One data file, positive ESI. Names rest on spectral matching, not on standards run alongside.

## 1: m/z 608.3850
strong (>30%): 89.060 [C4H9O2+] 133.086 [C6H13O3+]
medium (5-30%): 87.045 [C4H7O2+] 90.064 177.113 [C8H17O4+]
weak (<5%): 73.047 73.065 [C4H9O+] 134.089 285.009 355.067
Formula C26H54O14, ion [M+NH4]+. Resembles HO-PEG13-OH (OCCOCCOCCOCCOCCOCCOCCOCCOCCOCCOCCOCCOCCO) but not peak for peak; possibly an isomer. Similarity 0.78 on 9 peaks. tR 2.3 min.

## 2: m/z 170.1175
strong (>30%): 55.055 [C4H7+ (C5H9NO2 lost)] 67.055 [C5H7+ (C4H9NO2 lost)] 83.086 [C6H11+ (C3H5NO2 lost)] 97.102 [C7H13+ (C2H3NO2 lost)] 107.086 [C8H11+ (CH5NO2 lost)] 109.101 [C8H13+ (CH3NO2 lost)] 125.096 [C8H13O+ (CH3NO lost)]
medium (5-30%): 57.071 [C4H9+ (C5H7NO2 lost)] 69.071 [C5H9+ (C4H7NO2 lost)] 72.045 [C3H6NO+ (C6H10O lost)] 79.055 [C6H7+ (C3H9NO2 lost)] 81.070 [C6H9+ (C3H7NO2 lost)] 89.071 93.070 [C7H9+ (C2H7NO2 lost)] 95.086 [C7H11+ (C2H5NO2 lost)] 103.033 124.112 [C8H14N+ (CH2O2 lost)] 135.080 [C9H11O+ (H2O + NH3 lost)] 142.123 [C8H16NO+ (CO lost)] 153.091 [C9H13O2+ (NH3 lost)] 155.107 170.117 [precursor]
Composition C9H16NO2+; not identified further. tR 2.3 min.

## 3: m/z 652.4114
strong (>30%): 89.060 [C4H9O2+] 133.086 [C6H13O3+]
medium (5-30%): 87.045 [C4H7O2+] 90.064 177.112 [C8H17O4+]
weak (<5%): 73.066 [C4H9O+] 131.070 [C6H11O3+] 134.090 218.918
Tentative: HO-PEG14-OH (C28H58O15, [M+NH4]+), OCCOCCOCCOCCOCCOCCOCCOCCOCCOCCOCCOCCOCCOCCO, or a close isomer. tR 2.5 min.

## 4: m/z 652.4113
strong (>30%): 89.060 [C4H9O2+] 133.086 [C6H13O3+]
medium (5-30%): 87.045 [C4H7O2+] 90.063 177.112 [C8H17O4+]
weak (<5%): 73.065 [C4H9O+] 131.070 [C6H11O3+] 134.090
[M+NH4]+ of C28H58O15. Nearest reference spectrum HO-PEG14-OH, OCCOCCOCCOCCOCCOCCOCCOCCOCCOCCOCCOCCOCCOCCO; the fit is partial, so an isomer is as likely. tR 2.2 min.

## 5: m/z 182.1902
strong (>30%): 182.190 [precursor]
medium (5-30%): 55.055 [C4H7+ (C8H17N lost)] 83.086 [C6H11+ (C6H13N lost)] 100.112 [C6H14N+ (C6H10 lost)]
weak (<5%): 84.089 101.116
Composition C12H24N+; not identified further. Likely class: Organonitrogen compounds. tR 2.6 min.

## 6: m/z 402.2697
strong (>30%): 59.050 [C3H7O+] 74.097 89.060 [C4H9O2+] 103.076 [C5H11O2+]
medium (5-30%): 57.070 [C4H9+] 58.066 75.100 114.091 133.086 [C6H13O3+] 147.101 216.791 216.817 303.337
weak (<5%): 81.070 87.044 95.086 107.086 123.116 [C9H15+] 137.060 156.101 177.112 270.169
Composition C17H40NO9+; not identified further. Likely class: Organooxygen compounds. tR 2.4 min.

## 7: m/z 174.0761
strong (>30%): 57.034 [C3H5O+ (C4H7NO3 lost)] 58.066 [C3H8N+ (C4H4O4 lost)] 59.050 [C3H7O+ (C4H5NO3 lost)] 76.076 [C3H10NO+ (C4H2O3 lost)] 146.081 [C6H12NO3+ (CO lost)] 148.097 174.076 [precursor]
medium (5-30%): 56.050 [C3H6N+ (C4H6O4 lost)] 71.086 [C5H11+ (C2HNO4 lost)] 86.061 [C4H8NO+ (C3H4O3 lost)] 87.045 [C4H7O2+ (C3H5NO2 lost)] 99.081 [C6H11O+ (CHNO3 lost)] 104.071 [C4H10NO2+ (C3H2O2 lost)] 105.055 [C4H9O3+ (C3H3NO lost)] 125.003 128.071 [C6H10NO2+ (CH2O2 lost)] 128.951 131.002 132.066 [C5H10NO3+ (C2H2O lost)] 132.081 149.012 158.082
Composition C7H12NO4+; not identified further. tR 2.5 min.

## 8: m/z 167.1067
strong (>30%): 79.055 [C6H7+ (C4H8O2 lost)] 81.070 [C6H9+ (C4H6O2 lost)] 84.960 93.070 [C7H9+ (C3H6O2 lost)] 107.086 [C8H11+ (C2H4O2 lost)] 109.065 [C7H9O+ (C3H6O lost)] 121.101 [C9H13+ (CH2O2 lost)] 149.096 [C10H13O+ (H2O lost)]
medium (5-30%): 67.055 [C5H7+ (C5H8O2 lost)] 71.050 [C4H7O+ (C6H8O lost)] 91.055 [C7H7+ (C3H8O2 lost)] 95.050 [C6H7O+ (C4H8O lost)] 105.070 [C8H9+ (C2H6O2 lost)] 109.102 [C8H13+ (C2H2O2 lost)] 116.966 123.081 [C8H11O+ (C2H4O lost)] 125.096 [C8H13O+ (C2H2O lost)] 131.086 [C10H11+ (2 H2O lost)] 133.101 139.982 151.075 [C9H11O2+ (CH4 lost)] 167.106 [precursor]
Composition C10H15O2+; not identified further. tR 2.4 min.

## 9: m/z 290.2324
strong (>30%): 74.097 232.131 233.126
medium (5-30%): 57.071 [C4H9+] 58.066 67.055 [C5H7+] 81.070 [C6H9+] 95.050 [C6H7O+ (C9H25NO3 lost)] 123.081 [C8H11O+ (C7H21NO3 lost)] 123.116 [C9H15+ (C6H17NO4 lost)] 145.049 154.982 190.122 202.107 234.130
weak (<5%): 69.071 [C5H9+] 85.065 [C5H9O+] 93.070 [C7H9+ (C8H23NO4 lost)] 95.086 [C7H11+ (C8H21NO4 lost)] 101.060 [C5H9O2+ (C10H23NO2 lost)] 107.086 [C8H11+ (C7H21NO4 lost)] 113.060 [C6H9O2+ (C9H23NO2 lost)]
Composition C15H32NO4+; not identified further. tR 2.4 min.

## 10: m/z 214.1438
strong (>30%): 154.123 [C9H16NO+ (C2H4O2 lost)]
medium (5-30%): 55.055 [C4H7+ (C7H13NO3 lost)] 56.050 [C3H6N+ (C8H14O3 lost)] 62.982 67.055 [C5H7+ (C6H13NO3 lost)] 69.071 [C5H9+ (C6H11NO3 lost)] 81.070 [C6H9+ (C5H11NO3 lost)] 83.050 [C5H7O+ (C6H13NO2 lost)] 83.086 [C6H11+ (C5H9NO3 lost)] 95.086 [C7H11+ (C4H9NO3 lost)] 109.101 [C8H13+ (C3H7NO3 lost)] 111.044 [C6H7O2+ (C5H13NO lost)] 118.086 [C5H12NO2+ (C6H8O lost)] 119.086 [C9H11+ (C2H9NO3 lost)] 137.096 [C9H13O+ (C2H7NO2 lost)] 141.001 155.070 [C8H11O3+ (C3H9N lost)] 155.126 172.133 [C9H18NO2+ (C2H2O lost)] 173.081 198.127 198.149
Composition C11H20NO3+; not identified further. tR 2.5 min.

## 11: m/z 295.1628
strong (>30%): 59.050 [C3H7O+] 74.097 [C4H12N+] 133.065 [C9H9O+ (C4H15N2NaO3 lost)] 236.126 [C11H19NNaO3+ (C2H5NO lost)] 295.163 [precursor]
medium (5-30%): 57.034 [C3H5O+] 69.070 [C5H9+] 81.070 [C6H9+] 83.050 [C5H7O+] 87.045 [C4H7O2+] 89.060 [C4H9O2+] 95.086 [C7H11+] 99.044 [C5H7O2+ (C8H17N2NaO2 lost)] 107.086 [C8H11+ (C5H13N2NaO4 lost)] 117.091 [C6H13O2+ (C7H11N2NaO2 lost)] 149.060 [C9H9O2+ (C4H15N2NaO2 lost)] 175.097 [C8H15O4+ (C5H9N2Na lost)] 194.115 [C9H17NNaO2+ (C4H7NO2 lost)] 237.128 244.887 251.185 283.031
Composition C13H24N2NaO4+; not identified further. This ion alone may not settle the call. tR 2.3 min.

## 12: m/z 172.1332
strong (>30%): 56.050 57.034 [C3H5O+ (C6H13NO lost)] 58.066 59.050 [C3H7O+ (C6H11NO lost)] 67.055 [C5H7+ (C4H11NO2 lost)] 76.076 109.101 [C8H13+ (CH5NO2 lost)] 146.081 148.977 154.123 [C9H16NO+ (H2O lost)]
medium (5-30%): 69.071 [C5H9+ (C4H9NO2 lost)] 71.086 [C5H11+ (C4H7NO2 lost)] 87.045 [C4H7O2+ (C5H11N lost)] 90.904 95.086 [C7H11+ (C2H7NO2 lost)] 99.081 [C6H11O+ (C3H7NO lost)] 103.033 131.930 132.065 132.081 149.940 172.132 [precursor]
Composition C9H18NO2+; not identified further. tR 2.4 min.

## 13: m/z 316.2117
strong (>30%): 74.097 [C4H12N+]
medium (5-30%): 56.050 [C3H6N+] 57.071 [C4H9+] 89.060 [C4H9O2+] 118.087 [C5H12NO2+ (C11H18O3 lost)] 124.112 [C8H14N+ (C8H16O5 lost)] 133.065 [C9H9O+ (C7H21NO4 lost)] 134.068
weak (<5%): 58.066 63.000 69.034 81.070 87.044 99.081 123.117 [C9H15+ (C7H15NO5 lost)] 125.096 133.086 [C6H13O3+ (C10H17NO2 lost)] 154.122 159.065 164.984 172.133 242.138
Composition C16H30NO5+; not identified further. tR 2.5 min.
Candidates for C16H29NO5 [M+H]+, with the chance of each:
- butoctamide semisuccinate, CCCCC(CC)CNC(=O)CC(C)OC(=O)CCC(=O)O, p=0.12
- something else, p=0.88

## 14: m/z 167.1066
strong (>30%): 55.055 [C4H7+ (C6H8O2 lost)] 67.055 [C5H7+ (C5H8O2 lost)] 79.055 [C6H7+ (C4H8O2 lost)] 83.086 [C6H11+ (C4H4O2 lost)] 93.070 [C7H9+ (C3H6O2 lost)] 97.102 [C7H13+ (C3H2O2 lost)] 107.086 [C8H11+ (C2H4O2 lost)] 124.112 125.096 [C8H13O+ (C2H2O lost)]
medium (5-30%): 57.071 [C4H9+ (C6H6O2 lost)] 69.034 [C4H5O+ (C6H10O lost)] 81.070 [C6H9+ (C4H6O2 lost)] 84.960 86.061 95.050 [C6H7O+ (C4H8O lost)] 100.112 109.065 [C7H9O+ (C3H6O lost)] 109.101 [C8H13+ (C2H2O2 lost)] 121.101 [C9H13+ (CH2O2 lost)] 135.081 [C9H11O+ (CH4O lost)] 142.123 153.091 [C9H13O2+ (CH2 lost)]
Composition C10H15O2+; not identified further. tR 2.3 min.

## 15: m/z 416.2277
strong (>30%): 123.117 [C9H15+] 159.065 [C7H11O4+] 202.107 [C9H16NO4+] 216.123 [C10H18NO4+]
medium (5-30%): 57.071 [C4H9+] 73.029 [C3H5O2+] 74.097 [C4H12N+] 81.070 [C6H9+] 84.081 [C5H10N+] 89.060 [C4H9O2+] 99.045 [C5H7O2+] 102.092 [C5H12NO+] 115.039 [C5H7O3+] 124.120 145.050 [C6H9O4+] 176.092 [C7H14NO4+] 203.111 217.126 261.131 416.228 [precursor]
weak (<5%): 58.066 [C3H8N+] 71.086 [C5H11+]
C20H34NO8+; most likely C20H33NO8 as [M+H]+. No structure assigned. tR 2.2 min.

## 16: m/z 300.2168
strong (>30%): 74.097 [C4H12N+]
medium (5-30%): 57.071 [C4H9+] 81.070 [C6H9+] 112.112 [C7H14N+ (C9H16O4 lost)] 123.117 [C9H15+ (C7H15NO4 lost)] 151.112 [C10H15O+ (C6H15NO3 lost)] 168.175 [C11H22N+ (C5H8O4 lost)] 300.217 [precursor]
weak (<5%): 58.066 69.071 75.100 86.060 93.070 [C7H9+] 102.092 [C5H12NO+ (C11H18O3 lost)] 133.101 [C10H13+ (C6H17NO4 lost)] 168.139 169.123 [C10H17O2+ (C6H13NO2 lost)] 176.092 202.108
Composition C16H30NO4+; not identified further. tR 2.3 min.

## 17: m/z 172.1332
strong (>30%): 57.034 [C3H5O+ (C6H13NO lost)] 67.055 [C5H7+ (C4H11NO2 lost)] 109.102 [C8H13+ (CH5NO2 lost)]
medium (5-30%): 55.055 [C4H7+ (C5H11NO2 lost)] 56.050 58.066 59.050 [C3H7O+ (C6H11NO lost)] 69.070 [C5H9+ (C4H9NO2 lost)] 76.076 81.070 [C6H9+ (C3H9NO2 lost)] 83.086 [C6H11+ (C3H7NO2 lost)] 95.086 [C7H11+ (C2H7NO2 lost)] 103.033 110.105 119.086 [C9H11+ (2 H2O + NH3 lost)] 131.930 132.066 146.081 148.977 149.941 154.123 [C9H16NO+ (H2O lost)] 155.107 [C9H15O2+ (NH3 lost)]
Composition C9H18NO2+; not identified further. tR 2.3 min.

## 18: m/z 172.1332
strong (>30%): 67.055 [C5H7+ (C4H11NO2 lost)] 109.101 [C8H13+ (CH5NO2 lost)]
medium (5-30%): 55.055 [C4H7+ (C5H11NO2 lost)] 56.050 57.034 [C3H5O+ (C6H13NO lost)] 59.050 [C3H7O+ (C6H11NO lost)] 69.071 [C5H9+ (C4H9NO2 lost)] 76.022 81.070 [C6H9+ (C3H9NO2 lost)] 83.086 [C6H11+ (C3H7NO2 lost)] 95.086 [C7H11+ (C2H7NO2 lost)] 103.033 110.105 119.086 [C9H11+ (2 H2O + NH3 lost)] 130.159 146.081 148.977 154.123 [C9H16NO+ (H2O lost)] 155.107 [C9H15O2+ (NH3 lost)]
weak (<5%): 68.058 91.055 [C7H7+ (C2H11NO2 lost)] 137.096 [C9H13O+ (H2O + NH3 lost)]
Composition C9H18NO2+; not identified further. tR 2.2 min.

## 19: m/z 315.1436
strong (>30%): 74.097 133.065 [C9H9O+ (C6H14O6 lost)]
medium (5-30%): 57.070 [C4H9+] 58.066 69.034 [C4H5O+] 89.060 [C4H9O2+] 118.086 124.112 129.054 [C6H9O3+ (C9H14O4 lost)] 134.068
weak (<5%): 56.050 75.100 83.050 99.044 [C5H7O2+] 99.081 [C6H11O+] 102.092 107.086 [C8H11+] 111.044 123.117 [C9H15+ (C6H8O7 lost)] 125.096 149.059 159.065
C15H23O7+; most likely C15H22O7 as [M+H]+. No structure assigned. tR 2.6 min.

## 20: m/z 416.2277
strong (>30%): 89.060 [C4H9O2+] 123.117 [C9H15+] 159.065 [C7H11O4+] 202.107 [C9H16NO4+] 216.123 [C10H18NO4+]
medium (5-30%): 57.070 [C4H9+] 73.029 [C3H5O2+] 74.097 [C4H12N+] 81.070 [C6H9+] 84.081 [C5H10N+] 87.045 [C4H7O2+] 90.063 99.044 [C5H7O2+] 102.092 [C5H12NO+] 103.039 [C4H7O3+] 115.039 [C5H7O3+] 133.086 [C6H13O3+] 134.089 145.050 [C6H9O4+] 203.111 217.125 416.227 [precursor]
C20H34NO8+; most likely C20H33NO8 as [M+H]+. No structure assigned. tR 2.1 min.

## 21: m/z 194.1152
strong (>30%): 135.044 138.066 154.123 [C9H16NO+ (HNaO lost)] 194.116 [precursor]
medium (5-30%): 56.050 [C3H6N+ (C6H11NaO2 lost)] 58.066 [C3H8N+ (C6H9NaO2 lost)] 67.055 [C5H7+ (C4H10NNaO2 lost)] 81.070 [C6H9+ (C3H8NNaO2 lost)] 93.070 [C7H9+ (C2H8NNaO2 lost)] 95.086 [C7H11+ (C2H6NNaO2 lost)] 107.086 [C8H11+ (CH6NNaO2 lost)] 109.101 [C8H13+ (CH4NNaO2 lost)] 119.086 [C9H11+ (H6NNaO2 lost)] 135.081 [C9H11O+ (H6NNaO lost)] 135.117 137.060 137.096 [C9H13O+ (H4NNaO lost)] 142.982 150.976 151.076 152.070 154.981
Composition C9H17NNaO2+; not identified further. This ion alone may not settle the call. tR 2.4 min.

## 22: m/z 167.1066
strong (>30%): 81.070 [C6H9+ (C4H6O2 lost)] 107.086 [C8H11+ (C2H4O2 lost)] 109.065 [C7H9O+ (C3H6O lost)] 121.101 [C9H13+ (CH2O2 lost)] 167.106 [precursor]
medium (5-30%): 67.055 [C5H7+ (C5H8O2 lost)] 71.050 [C4H7O+ (C6H8O lost)] 79.055 [C6H7+ (C4H8O2 lost)] 84.960 93.070 [C7H9+ (C3H6O2 lost)] 95.086 [C7H11+ (C3H4O2 lost)] 97.065 [C6H9O+ (C4H6O lost)] 105.070 [C8H9+ (C2H6O2 lost)] 109.101 [C8H13+ (C2H2O2 lost)] 116.966 123.081 [C8H11O+ (C2H4O lost)] 123.117 [C9H15+ (CO2 lost)] 125.096 [C8H13O+ (C2H2O lost)] 128.951 139.982 149.096 [C10H13O+ (H2O lost)] 151.112
Composition C10H15O2+; not identified further. tR 2.5 min.

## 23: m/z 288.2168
strong (>30%): 74.097
medium (5-30%): 57.071 [C4H9+] 75.100 81.070 [C6H9+] 88.076 95.086 [C7H11+ (C8H19NO4 lost)] 97.065 [C6H9O+ (C9H21NO3 lost)] 123.117 [C9H15+ (C6H15NO4 lost)] 202.107 [C9H16NO4+ (C6H14 lost)] 232.130
weak (<5%): 67.055 69.071 84.081 93.070 99.044 102.092 107.086 115.075 120.056 145.049 224.274 271.151
Composition C15H30NO4+; not identified further. tR 2.5 min.

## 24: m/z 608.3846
strong (>30%): 89.060 [C4H9O2+] 133.086 [C6H13O3+]
medium (5-30%): 87.045 [C4H7O2+] 177.112 [C8H17O4+]
weak (<5%): 73.065 [C4H9O+] 90.063 107.071 131.070 134.089
Formula C26H54O14, ion [M+NH4]+. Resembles HO-PEG13-OH (OCCOCCOCCOCCOCCOCCOCCOCCOCCOCCOCCOCCOCCO) but not peak for peak; possibly an isomer. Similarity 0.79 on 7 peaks. tR 2.2 min.

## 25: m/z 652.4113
strong (>30%): 89.060 [C4H9O2+] 133.086 [C6H13O3+]
medium (5-30%): 87.045 [C4H7O2+] 177.112 [C8H17O4+]
weak (<5%): 73.065 [C4H9O+] 90.063 131.071 [C6H11O3+] 134.089
Level 3: C28H58O15 | [M+NH4]+ | HO-PEG14-OH or isomer | OCCOCCOCCOCCOCCOCCOCCOCCOCCOCCOCCOCCOCCOCCO. tR 2.4 min.

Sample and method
Source given for the study: environmental samples
Acquired on: Q Exactive HF
Preparation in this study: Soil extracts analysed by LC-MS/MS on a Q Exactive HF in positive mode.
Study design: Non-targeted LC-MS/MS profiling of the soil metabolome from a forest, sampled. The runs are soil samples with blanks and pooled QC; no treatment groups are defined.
This injection: method: positive mode LC-MS/MS, Q Exactive HF; setting: forest; material: forest soil
Study: Tuebingen Forest Soil Meta-Metabolome
